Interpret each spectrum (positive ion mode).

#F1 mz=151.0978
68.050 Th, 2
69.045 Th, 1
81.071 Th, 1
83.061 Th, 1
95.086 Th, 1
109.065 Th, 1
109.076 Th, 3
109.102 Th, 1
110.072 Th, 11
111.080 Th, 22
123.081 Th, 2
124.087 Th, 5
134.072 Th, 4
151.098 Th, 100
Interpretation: Ion formula C7H11N4+; adduct and structure open. Eluted at 15.5 min.
Assigned peaks: 151.098: C7H11N4+ (precursor) | 134.072: C7H8N3+ loss of NH3 | 124.087: C6H10N3+ loss of HCN | 110.072: C5H8N3+ loss of C2H3N | 109.076: C6H9N2+ loss of CH2N2 | 83.061: C4H7N2+ loss of C3H4N2 | 69.045: C3H5N2+ loss of C4H6N2 | 68.050: C4H6N+ loss of C3H5N3

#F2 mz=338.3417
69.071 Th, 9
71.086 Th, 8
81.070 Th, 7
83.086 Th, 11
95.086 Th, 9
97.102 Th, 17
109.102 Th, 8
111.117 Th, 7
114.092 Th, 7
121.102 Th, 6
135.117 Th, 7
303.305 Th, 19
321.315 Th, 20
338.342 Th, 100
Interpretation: C22H44NO+; most likely C22H43NO as [M+H]+. No structure assigned. Class: Fatty Acyls. Eluted at 15.6 min.
Assigned peaks: 338.342: C22H44NO+ (precursor) | 321.315: C22H41O+ loss of NH3 | 303.305: C22H39+ loss of H2O + NH3 | 135.117: C10H15+ | 121.102: C9H13+ | 114.092: C6H12NO+ | 111.117: C8H15+ | 109.102: C8H13+ | 97.102: C7H13+ | 95.086: C7H11+ | 83.086: C6H11+ | 81.070: C6H9+ | 71.086: C5H11+ | 69.071: C5H9+

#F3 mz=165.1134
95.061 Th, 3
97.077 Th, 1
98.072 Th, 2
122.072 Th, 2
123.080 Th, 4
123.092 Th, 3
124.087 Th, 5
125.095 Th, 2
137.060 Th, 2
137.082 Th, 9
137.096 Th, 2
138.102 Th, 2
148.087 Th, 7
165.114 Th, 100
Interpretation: Ion formula C8H13N4+; adduct and structure open. Eluted at 15.6 min.
Assigned peaks: 165.114: C8H13N4+ (precursor) | 148.087: C8H10N3+ loss of NH3 | 138.102: C7H12N3+ loss of HCN | 137.096: C7H11N3+• | 137.082: C6H9N4+ loss of C2H4 | 124.087: C6H10N3+ loss of C2H3N | 123.092: C7H11N2+ loss of CH2N2 | 123.080: C6H9N3+• | 122.072: C6H8N3+ loss of C2H5N | 98.072: C4H8N3+ loss of C4H5N | 97.077: C5H9N2+ loss of C3H4N2 | 95.061: C5H7N2+ loss of C3H6N2

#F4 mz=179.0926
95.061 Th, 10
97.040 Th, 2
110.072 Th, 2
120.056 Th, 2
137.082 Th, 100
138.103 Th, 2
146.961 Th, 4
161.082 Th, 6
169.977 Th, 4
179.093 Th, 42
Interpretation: Ion formula C8H11N4O+; adduct and structure open. Eluted at 15.6 min.
Assigned peaks: 179.093: C8H11N4O+ (precursor) | 161.082: C8H9N4+ loss of H2O | 137.082: C6H9N4+ loss of C2H2O | 95.061: C5H7N2+ loss of C3H4N2O

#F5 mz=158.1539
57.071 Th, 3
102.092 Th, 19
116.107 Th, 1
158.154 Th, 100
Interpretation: C9H20NO+; most likely C9H19NO as [M+H]+. No structure assigned. Eluted at 15.6 min.
Assigned peaks: 158.154: C9H20NO+ (precursor) | 102.092: C5H12NO+ loss of C4H8 | 57.071: C4H9+ loss of C5H11NO

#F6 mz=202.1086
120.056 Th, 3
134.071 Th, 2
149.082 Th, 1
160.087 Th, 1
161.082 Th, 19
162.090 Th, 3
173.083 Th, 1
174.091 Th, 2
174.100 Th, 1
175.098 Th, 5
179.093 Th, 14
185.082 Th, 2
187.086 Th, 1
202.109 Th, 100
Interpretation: Ion formula C10H12N5+; adduct and structure open. Eluted at 15.6 min.
Assigned peaks: 202.109: C10H12N5+ (precursor) | 185.082: C10H9N4+ loss of NH3 | 175.098: C9H11N4+ loss of HCN | 174.091: C9H10N4+• | 173.083: C9H9N4+ loss of CH3N | 162.090: C8H10N4+• | 161.082: C8H9N4+ loss of C2H3N | 160.087: C9H10N3+ loss of CH2N2 | 149.082: C7H9N4+ loss of C3H3N | 134.071: C7H8N3+ loss of C3H4N2 | 120.056: C6H6N3+ loss of C4H6N2

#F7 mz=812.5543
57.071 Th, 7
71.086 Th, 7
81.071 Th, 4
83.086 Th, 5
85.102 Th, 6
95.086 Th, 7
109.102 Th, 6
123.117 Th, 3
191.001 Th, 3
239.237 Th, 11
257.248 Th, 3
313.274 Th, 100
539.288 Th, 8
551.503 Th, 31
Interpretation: SQDG 16:0_16:0, C41H78O12S, [M+NH4]+; sulfoquinovosyldiacylglycerol by its class-specific fragments. Eluted at 15.6 min.
Assigned peaks: 551.503: C35H67O4+ | 313.274: C19H37O3+ | 239.237: C16H31O+ | 109.102: C8H13+ | 95.086: C7H11+ | 85.102: C6H13+ | 83.086: C6H11+ | 81.071: C6H9+ | 71.086: C5H11+ | 57.071: C4H9+

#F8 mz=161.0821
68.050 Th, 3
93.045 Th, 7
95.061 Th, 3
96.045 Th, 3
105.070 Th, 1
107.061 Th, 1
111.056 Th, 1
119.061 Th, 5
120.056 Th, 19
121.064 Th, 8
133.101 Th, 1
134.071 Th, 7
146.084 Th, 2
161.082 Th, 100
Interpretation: Ion formula C8H9N4+; adduct and structure open. Eluted at 15.6 min.
Assigned peaks: 161.082: C8H9N4+ (precursor) | 134.071: C7H8N3+ loss of HCN | 121.064: C6H7N3+• | 120.056: C6H6N3+ loss of C2H3N | 119.061: C7H7N2+ loss of CH2N2 | 107.061: C6H7N2+ loss of C2H2N2 | 95.061: C5H7N2+ loss of C3H2N2 | 93.045: C5H5N2+ loss of C3H4N2 | 68.050: C4H6N+ loss of C4H3N3

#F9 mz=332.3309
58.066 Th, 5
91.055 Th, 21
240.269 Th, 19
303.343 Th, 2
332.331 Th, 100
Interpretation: Benzyl-dimethyl-tetradecylammonium, CCCCCCCCCCCCCC[N+](C)(C)Cc1ccccc1 or a close isomer (C23H42N, [M]+). Eluted at 15.6 min.
Ranked candidates for C23H42N [M]+: 96% Benzyl-dimethyl-tetradecylammonium, CCCCCCCCCCCCCC[N+](C)(C)Cc1ccccc1 | 4% something else
Assigned peaks: 332.331: C23H42N+ (precursor) | 240.269: C16H34N+ loss of C7H8 | 91.055: C7H7+ | 58.066: C3H8N+

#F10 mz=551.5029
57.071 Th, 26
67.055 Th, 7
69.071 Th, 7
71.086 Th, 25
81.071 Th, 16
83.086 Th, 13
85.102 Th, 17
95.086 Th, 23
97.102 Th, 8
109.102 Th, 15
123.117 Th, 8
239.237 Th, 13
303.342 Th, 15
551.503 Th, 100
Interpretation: Ion formula C35H67O4+; adduct and structure open. Class: Glycerolipids. Eluted at 15.7 min.
Assigned peaks: 551.503: C35H67O4+ (precursor) | 239.237: C16H31O+ | 123.117: C9H15+ | 109.102: C8H13+ | 97.102: C7H13+ | 95.086: C7H11+ | 85.102: C6H13+ | 83.086: C6H11+ | 81.071: C6H9+ | 71.086: C5H11+ | 69.071: C5H9+ | 67.055: C5H7+ | 57.071: C4H9+

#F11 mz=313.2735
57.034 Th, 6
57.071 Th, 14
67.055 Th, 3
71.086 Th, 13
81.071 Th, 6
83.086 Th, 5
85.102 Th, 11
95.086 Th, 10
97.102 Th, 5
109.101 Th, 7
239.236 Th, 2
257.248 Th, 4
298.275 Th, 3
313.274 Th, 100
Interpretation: Ion formula C19H37O3+; adduct and structure open. Class: Glycerolipids. Eluted at 15.7 min.
Assigned peaks: 313.274: C19H37O3+ (precursor) | 257.248: C16H33O2+ loss of C3H4O | 109.101: C8H13+ | 97.102: C7H13+ | 95.086: C7H11+ | 85.102: C6H13+ | 83.086: C6H11+ | 81.071: C6H9+ | 71.086: C5H11+ | 67.055: C5H7+ | 57.071: C4H9+ | 57.034: C3H5O+

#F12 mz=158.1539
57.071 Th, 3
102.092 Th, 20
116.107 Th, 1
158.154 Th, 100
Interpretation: C9H20NO+; most likely C9H19NO as [M+H]+. No structure assigned. Eluted at 15.7 min.
Assigned peaks: 158.154: C9H20NO+ (precursor) | 102.092: C5H12NO+ loss of C4H8 | 57.071: C4H9+ loss of C5H11NO

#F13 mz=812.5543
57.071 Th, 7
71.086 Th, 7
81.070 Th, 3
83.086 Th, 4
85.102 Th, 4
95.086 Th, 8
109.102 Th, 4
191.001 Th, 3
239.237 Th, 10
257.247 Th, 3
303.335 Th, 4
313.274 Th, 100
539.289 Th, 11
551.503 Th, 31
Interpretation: Fragments are those of a sulfoquinovosyldiacylglycerol. Mass fits SQDG 16:0_16:0, C41H78O12S, as [M+NH4]+. The spectrum gives chain length, not branching or attachment site. Eluted at 15.7 min.
Assigned peaks: 551.503: C35H67O4+ | 539.289: C25H47O10S+ | 313.274: C19H37O3+ | 239.237: C16H31O+ | 109.102: C8H13+ | 95.086: C7H11+ | 85.102: C6H13+ | 83.086: C6H11+ | 71.086: C5H11+ | 57.071: C4H9+

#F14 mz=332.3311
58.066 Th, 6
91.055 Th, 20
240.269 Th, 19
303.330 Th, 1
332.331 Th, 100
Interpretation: Benzyl-dimethyl-tetradecylammonium, CCCCCCCCCCCCCC[N+](C)(C)Cc1ccccc1 or a close isomer (C23H42N, [M]+). Class: Benzene and substituted derivatives. Eluted at 15.7 min.
Ranked candidates for C23H42N [M]+: 97% Benzyl-dimethyl-tetradecylammonium, CCCCCCCCCCCCCC[N+](C)(C)Cc1ccccc1 | 3% something else
Assigned peaks: 332.331: C23H42N+ (precursor) | 240.269: C16H34N+ loss of C7H8 | 91.055: C7H7+ | 58.066: C3H8N+

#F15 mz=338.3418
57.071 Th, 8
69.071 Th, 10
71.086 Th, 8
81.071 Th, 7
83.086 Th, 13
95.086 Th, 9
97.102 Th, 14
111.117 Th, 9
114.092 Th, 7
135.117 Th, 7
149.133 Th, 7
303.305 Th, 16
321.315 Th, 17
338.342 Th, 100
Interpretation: C22H44NO+; most likely C22H43NO as [M+H]+. No structure assigned. Class: Fatty Acyls. Eluted at 15.7 min.
Assigned peaks: 338.342: C22H44NO+ (precursor) | 321.315: C22H41O+ loss of NH3 | 303.305: C22H39+ loss of H2O + NH3 | 149.133: C11H17+ loss of C11H27NO | 135.117: C10H15+ | 114.092: C6H12NO+ | 111.117: C8H15+ | 97.102: C7H13+ | 95.086: C7H11+ | 83.086: C6H11+ | 81.071: C6H9+ | 71.086: C5H11+ | 69.071: C5H9+ | 57.071: C4H9+

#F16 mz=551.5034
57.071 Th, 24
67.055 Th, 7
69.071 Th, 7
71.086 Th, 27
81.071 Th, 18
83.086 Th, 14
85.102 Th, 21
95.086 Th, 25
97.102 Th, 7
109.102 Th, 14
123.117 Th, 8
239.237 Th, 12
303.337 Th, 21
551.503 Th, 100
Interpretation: Ion formula C35H67O4+; adduct and structure open. Class: Glycerolipids. Eluted at 15.8 min.
Assigned peaks: 551.503: C35H67O4+ (precursor) | 239.237: C16H31O+ | 123.117: C9H15+ | 109.102: C8H13+ | 97.102: C7H13+ | 95.086: C7H11+ | 85.102: C6H13+ | 83.086: C6H11+ | 81.071: C6H9+ | 71.086: C5H11+ | 69.071: C5H9+ | 67.055: C5H7+ | 57.071: C4H9+

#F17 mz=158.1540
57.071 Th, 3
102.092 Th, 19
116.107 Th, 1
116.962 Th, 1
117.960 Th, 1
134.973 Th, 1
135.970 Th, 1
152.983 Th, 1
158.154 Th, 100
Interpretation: C9H20NO+; most likely C9H19NO as [M+H]+. No structure assigned. Eluted at 15.8 min.
Ranked candidates for C9H19NO [M+H]+: 10% N,N-dibutylformamide, CCCCN(C=O)CCCC | 5% N-(2-methylpropyl)pentanamide, CCCCC(=O)NCC(C)C | 85% something else
Assigned peaks: 158.154: C9H20NO+ (precursor) | 102.092: C5H12NO+ loss of C4H8 | 57.071: C4H9+ loss of C5H11NO

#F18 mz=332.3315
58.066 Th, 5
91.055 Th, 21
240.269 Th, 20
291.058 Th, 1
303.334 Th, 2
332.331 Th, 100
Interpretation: Benzyl-dimethyl-tetradecylammonium, CCCCCCCCCCCCCC[N+](C)(C)Cc1ccccc1 or a close isomer (C23H42N, [M]+). Class: Benzene and substituted derivatives. Eluted at 15.9 min.
Ranked candidates for C23H42N [M]+: 96% Benzyl-dimethyl-tetradecylammonium, CCCCCCCCCCCCCC[N+](C)(C)Cc1ccccc1 | 4% something else
Assigned peaks: 332.331: C23H42N+ (precursor) | 240.269: C16H34N+ loss of C7H8 | 91.055: C7H7+ | 58.066: C3H8N+

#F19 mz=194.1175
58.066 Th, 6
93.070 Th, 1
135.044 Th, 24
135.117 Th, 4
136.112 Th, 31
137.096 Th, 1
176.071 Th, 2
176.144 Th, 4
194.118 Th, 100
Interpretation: Ion formula C11H16NO2+; adduct and structure open. Eluted at 15.9 min.
Ranked candidates for C11H15NO2 [M+H]+: 36% 2-hydroxy-N-(4-propylphenyl)acetamide, CCCc1ccc(NC(=O)CO)cc1 | 64% something else
Assigned peaks: 194.118: C11H16NO2+ (precursor) | 136.112: C9H14N+ loss of C2H2O2 | 135.117: C10H15+ loss of CHNO2 | 135.044: C8H7O2+ loss of C3H9N | 58.066: C3H8N+ loss of C8H8O2

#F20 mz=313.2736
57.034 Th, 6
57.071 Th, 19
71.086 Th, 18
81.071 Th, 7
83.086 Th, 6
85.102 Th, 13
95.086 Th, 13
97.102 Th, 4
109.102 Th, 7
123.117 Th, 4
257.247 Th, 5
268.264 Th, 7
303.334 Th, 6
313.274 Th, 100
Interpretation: Ion formula C19H37O3+; adduct and structure open. Class: Glycerolipids. Eluted at 16.0 min.
Assigned peaks: 313.274: C19H37O3+ (precursor) | 123.117: C9H15+ loss of C10H22O3 | 109.102: C8H13+ | 97.102: C7H13+ | 95.086: C7H11+ | 85.102: C6H13+ | 83.086: C6H11+ | 81.071: C6H9+ | 71.086: C5H11+ | 57.071: C4H9+ | 57.034: C3H5O+

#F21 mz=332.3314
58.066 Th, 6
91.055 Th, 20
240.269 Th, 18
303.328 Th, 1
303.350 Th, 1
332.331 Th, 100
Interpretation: Benzyl-dimethyl-tetradecylammonium, CCCCCCCCCCCCCC[N+](C)(C)Cc1ccccc1 or a close isomer (C23H42N, [M]+). Eluted at 16.0 min.
Ranked candidates for C23H42N [M]+: 96% Benzyl-dimethyl-tetradecylammonium, CCCCCCCCCCCCCC[N+](C)(C)Cc1ccccc1 | 4% something else
Assigned peaks: 332.331: C23H42N+ (precursor) | 240.269: C16H34N+ loss of C7H8 | 91.055: C7H7+ | 58.066: C3H8N+

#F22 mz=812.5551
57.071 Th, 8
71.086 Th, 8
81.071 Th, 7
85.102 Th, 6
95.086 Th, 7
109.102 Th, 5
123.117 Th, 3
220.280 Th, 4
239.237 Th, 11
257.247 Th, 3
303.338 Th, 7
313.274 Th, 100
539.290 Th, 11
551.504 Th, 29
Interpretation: Fragments are those of a sulfoquinovosyldiacylglycerol. Mass fits SQDG 16:0_16:0, C41H78O12S, as [M+NH4]+. Eluted at 16.0 min.
Assigned peaks: 551.504: C35H67O4+ | 539.290: C25H47O10S+ | 313.274: C19H37O3+ | 239.237: C16H31O+ | 109.102: C8H13+ | 95.086: C7H11+ | 85.102: C6H13+ | 81.071: C6H9+ | 71.086: C5H11+ | 57.071: C4H9+

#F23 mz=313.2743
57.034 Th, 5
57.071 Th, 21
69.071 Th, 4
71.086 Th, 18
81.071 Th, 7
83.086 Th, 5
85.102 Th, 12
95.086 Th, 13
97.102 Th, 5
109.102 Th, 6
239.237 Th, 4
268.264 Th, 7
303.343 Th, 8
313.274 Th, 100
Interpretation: Ion formula C19H37O3+; adduct and structure open. Eluted at 16.1 min.
Assigned peaks: 313.274: C19H37O3+ (precursor) | 239.237: C16H31O+ loss of C3H6O2 | 109.102: C8H13+ | 97.102: C7H13+ | 95.086: C7H11+ | 85.102: C6H13+ | 83.086: C6H11+ | 81.071: C6H9+ | 71.086: C5H11+ | 69.071: C5H9+ | 57.071: C4H9+ | 57.034: C3H5O+

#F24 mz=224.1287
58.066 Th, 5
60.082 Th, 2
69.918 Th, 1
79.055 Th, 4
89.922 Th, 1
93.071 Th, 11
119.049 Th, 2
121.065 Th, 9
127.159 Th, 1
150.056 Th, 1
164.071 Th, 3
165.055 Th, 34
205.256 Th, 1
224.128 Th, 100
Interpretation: Ion formula C12H18NO3+; adduct and structure open. Eluted at 16.1 min.
Assigned peaks: 224.128: C12H18NO3+ (precursor) | 165.055: C9H9O3+ loss of C3H9N | 164.071: C9H10NO2+ loss of C3H8O | 150.056: C8H8NO2+ loss of C4H10O | 121.065: C8H9O+ loss of C4H9NO2 | 119.049: C8H7O+ loss of C4H11NO2 | 93.071: C7H9+ loss of C5H9NO3 | 79.055: C6H7+ loss of C6H11NO3 | 60.082: C3H10N+ loss of C9H8O3 | 58.066: C3H8N+ loss of C9H10O3

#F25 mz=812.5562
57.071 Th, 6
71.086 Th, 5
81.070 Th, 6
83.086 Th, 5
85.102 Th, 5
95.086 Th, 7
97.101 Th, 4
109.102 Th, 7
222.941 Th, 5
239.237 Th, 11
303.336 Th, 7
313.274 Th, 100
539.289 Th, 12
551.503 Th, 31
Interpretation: Head-group and chain ions give sulfoquinovosyldiacylglycerol: SQDG 16:0_16:0, C41H78O12S, [M+NH4]+. Eluted at 16.1 min.
Assigned peaks: 551.503: C35H67O4+ | 539.289: C25H47O10S+ | 313.274: C19H37O3+ | 239.237: C16H31O+ | 222.941: CH3O11S+ | 109.102: C8H13+ | 97.101: C7H13+ | 95.086: C7H11+ | 85.102: C6H13+ | 83.086: C6H11+ | 81.070: C6H9+ | 71.086: C5H11+ | 57.071: C4H9+

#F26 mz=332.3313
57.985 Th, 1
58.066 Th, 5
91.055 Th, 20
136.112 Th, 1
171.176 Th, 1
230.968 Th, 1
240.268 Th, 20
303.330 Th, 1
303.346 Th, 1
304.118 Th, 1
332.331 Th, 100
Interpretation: Benzyl-dimethyl-tetradecylammonium, CCCCCCCCCCCCCC[N+](C)(C)Cc1ccccc1 or a close isomer (C23H42N, [M]+). Class: Benzene and substituted derivatives. Eluted at 16.1 min.
Ranked candidates for C23H42N [M]+: 95% Benzyl-dimethyl-tetradecylammonium, CCCCCCCCCCCCCC[N+](C)(C)Cc1ccccc1 | 5% something else
Assigned peaks: 332.331: C23H42N+ (precursor) | 240.268: C16H34N+ loss of C7H8 | 91.055: C7H7+ | 58.066: C3H8N+

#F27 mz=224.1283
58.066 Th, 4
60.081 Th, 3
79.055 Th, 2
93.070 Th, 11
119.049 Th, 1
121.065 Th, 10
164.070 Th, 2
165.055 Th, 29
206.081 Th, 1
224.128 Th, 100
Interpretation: Ion formula C12H18NO3+; adduct and structure open. Eluted at 16.2 min.
Assigned peaks: 224.128: C12H18NO3+ (precursor) | 165.055: C9H9O3+ loss of C3H9N | 164.070: C9H10NO2+ loss of C3H8O | 121.065: C8H9O+ loss of C4H9NO2 | 93.070: C7H9+ loss of C5H9NO3 | 79.055: C6H7+ loss of C6H11NO3 | 60.081: C3H10N+ loss of C9H8O3 | 58.066: C3H8N+ loss of C9H10O3

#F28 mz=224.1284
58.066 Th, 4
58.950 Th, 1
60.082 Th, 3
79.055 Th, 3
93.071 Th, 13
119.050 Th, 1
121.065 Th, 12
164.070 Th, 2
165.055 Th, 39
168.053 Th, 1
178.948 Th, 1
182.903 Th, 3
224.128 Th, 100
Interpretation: Ion formula C12H18NO3+; adduct and structure open. Eluted at 16.3 min.
Assigned peaks: 224.128: C12H18NO3+ (precursor) | 165.055: C9H9O3+ loss of C3H9N | 164.070: C9H10NO2+ loss of C3H8O | 121.065: C8H9O+ loss of C4H9NO2 | 93.071: C7H9+ loss of C5H9NO3 | 79.055: C6H7+ loss of C6H11NO3 | 60.082: C3H10N+ loss of C9H8O3 | 58.066: C3H8N+ loss of C9H10O3

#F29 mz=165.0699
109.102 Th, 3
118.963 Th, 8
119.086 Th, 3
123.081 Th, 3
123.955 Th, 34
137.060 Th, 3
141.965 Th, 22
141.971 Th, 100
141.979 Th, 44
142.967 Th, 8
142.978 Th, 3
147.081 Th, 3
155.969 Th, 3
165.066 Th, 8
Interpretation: Unknown. Eluted at 16.4 min.

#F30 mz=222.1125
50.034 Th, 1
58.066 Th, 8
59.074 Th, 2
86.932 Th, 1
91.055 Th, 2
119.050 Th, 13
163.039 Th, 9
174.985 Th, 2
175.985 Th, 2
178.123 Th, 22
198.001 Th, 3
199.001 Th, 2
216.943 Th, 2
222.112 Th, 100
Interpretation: Ion formula C12H16NO3+; adduct and structure open. Eluted at 16.4 min.
Ranked candidates for C12H16NO3 [M]+: 9% C[N+](C)(C)CC(=O)c1ccc(C(=O)O)cc1 (in silico) | 7% C[N+](C)(C)C(C(=O)O)C(=O)c1ccccc1 (in silico) | 84% something else
Assigned peaks: 222.112: C12H16NO3+ (precursor) | 178.123: C11H16NO+ loss of CO2 | 163.039: C9H7O3+ loss of C3H9N | 119.050: C8H7O+ loss of C4H9NO2 | 91.055: C7H7+ loss of C5H9NO3 | 58.066: C3H8N+ loss of C9H8O3

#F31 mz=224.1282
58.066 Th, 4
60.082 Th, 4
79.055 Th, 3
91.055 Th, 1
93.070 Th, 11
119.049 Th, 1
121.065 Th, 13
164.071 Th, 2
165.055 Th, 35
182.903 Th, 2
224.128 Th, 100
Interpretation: Ion formula C12H18NO3+; adduct and structure open. Eluted at 16.5 min.
Ranked candidates for C12H18NO3 [M]+: 10% tyrosine betaine, C[N+](C)(C)C(Cc1ccc(O)cc1)C(=O)O | 5% C[N+](C)(C)CC(OC(=O)O)c1ccccc1 (in silico) | 85% something else
Assigned peaks: 224.128: C12H18NO3+ (precursor) | 165.055: C9H9O3+ loss of C3H9N | 164.071: C9H10NO2+ loss of C3H8O | 121.065: C8H9O+ loss of C4H9NO2 | 93.070: C7H9+ loss of C5H9NO3 | 79.055: C6H7+ loss of C6H11NO3 | 60.082: C3H10N+ loss of C9H8O3 | 58.066: C3H8N+ loss of C9H10O3

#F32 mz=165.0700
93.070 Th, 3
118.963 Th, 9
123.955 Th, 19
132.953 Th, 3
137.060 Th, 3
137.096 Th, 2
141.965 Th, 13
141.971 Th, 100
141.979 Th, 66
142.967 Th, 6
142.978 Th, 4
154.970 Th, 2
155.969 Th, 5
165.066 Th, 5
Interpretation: Unknown. Eluted at 16.5 min.

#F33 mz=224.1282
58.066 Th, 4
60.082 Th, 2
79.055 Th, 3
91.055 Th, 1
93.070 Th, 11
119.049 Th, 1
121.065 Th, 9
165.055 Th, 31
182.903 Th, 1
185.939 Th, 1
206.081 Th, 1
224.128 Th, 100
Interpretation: Ion formula C12H18NO3+; adduct and structure open. Eluted at 16.6 min.
Ranked candidates for C12H18NO3 [M]+: 10% tyrosine betaine, C[N+](C)(C)C(Cc1ccc(O)cc1)C(=O)O | 5% C[N+](C)(C)CC(OC(=O)O)c1ccccc1 (in silico) | 85% something else
Assigned peaks: 224.128: C12H18NO3+ (precursor) | 165.055: C9H9O3+ loss of C3H9N | 121.065: C8H9O+ loss of C4H9NO2 | 93.070: C7H9+ loss of C5H9NO3 | 79.055: C6H7+ loss of C6H11NO3 | 60.082: C3H10N+ loss of C9H8O3 | 58.066: C3H8N+ loss of C9H10O3

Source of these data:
Listed for the study as a whole: Synechococcus, environmental samples
Instrument: Orbitrap QExactive HF
Study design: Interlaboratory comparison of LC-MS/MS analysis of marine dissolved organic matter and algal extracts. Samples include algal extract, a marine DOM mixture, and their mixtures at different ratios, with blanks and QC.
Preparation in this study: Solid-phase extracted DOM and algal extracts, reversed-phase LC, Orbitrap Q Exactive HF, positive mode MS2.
This injection: material: marine DOM
Project: DOM Interlab-LCMS 2021 - lab15
